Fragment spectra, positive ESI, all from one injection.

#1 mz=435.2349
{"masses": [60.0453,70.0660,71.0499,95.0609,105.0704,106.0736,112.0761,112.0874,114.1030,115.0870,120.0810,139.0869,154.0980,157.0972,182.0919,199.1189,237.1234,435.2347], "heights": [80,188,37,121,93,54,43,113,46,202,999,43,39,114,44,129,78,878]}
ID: C20H31N6O5+; most likely C20H30N6O5 as [M+H]+. No structure assigned. Energy setting: 27.5.
Fragment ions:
  435.2347 C20H31N6O5+ (precursor)
  237.1234 C12H17N2O3+
  199.1189 C8H15N4O2+
  182.0919 C8H12N3O2+
  157.0972 C7H13N2O2+
  139.0869 C7H11N2O+
  120.0810 C8H10N+
  115.0870 C5H11N2O+
  114.1030 C5H12N3+
  112.0874 C5H10N3+
  112.0761 C6H10NO+
  105.0704 C8H9+
  95.0609 C5H7N2+
  70.0660 C4H8N+
  60.0453 C2H6NO+

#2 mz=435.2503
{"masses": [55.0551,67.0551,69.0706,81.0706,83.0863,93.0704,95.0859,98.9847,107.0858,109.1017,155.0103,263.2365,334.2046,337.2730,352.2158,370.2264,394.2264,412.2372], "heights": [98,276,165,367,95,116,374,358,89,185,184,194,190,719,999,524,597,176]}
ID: Ion formula C21H40O7P+; adduct and structure open. Energy setting: 27.5.
Fragment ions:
  370.2264 C20H35O4P+•
  352.2158 C20H33O3P+•
  263.2365 C18H31O+
  155.0103 C3H8O5P+
  109.1017 C8H13+
  107.0858 C8H11+
  98.9847 H4O4P+
  95.0859 C7H11+
  93.0704 C7H9+
  83.0863 C6H11+
  81.0706 C6H9+
  69.0706 C5H9+
  67.0551 C5H7+
  55.0551 C4H7+

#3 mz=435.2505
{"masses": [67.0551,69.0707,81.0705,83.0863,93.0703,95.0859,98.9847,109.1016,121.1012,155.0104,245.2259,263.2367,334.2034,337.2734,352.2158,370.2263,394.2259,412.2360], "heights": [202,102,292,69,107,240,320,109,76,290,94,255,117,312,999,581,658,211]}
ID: Ion formula C21H40O7P+; adduct and structure open. Energy setting: 27.5.
Fragment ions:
  370.2263 C20H35O4P+•
  352.2158 C20H33O3P+•
  337.2734 C21H37O3+ (H3PO4 lost)
  263.2367 C18H31O+
  245.2259 C18H29+
  155.0104 C3H8O5P+
  121.1012 C9H13+
  109.1016 C8H13+
  98.9847 H4O4P+
  95.0859 C7H11+
  93.0703 C7H9+
  83.0863 C6H11+
  81.0705 C6H9+
  69.0707 C5H9+
  67.0551 C5H7+

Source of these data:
Organism listed for the study: Astragalus membranaceus
Acquired on: Q Exactive
Data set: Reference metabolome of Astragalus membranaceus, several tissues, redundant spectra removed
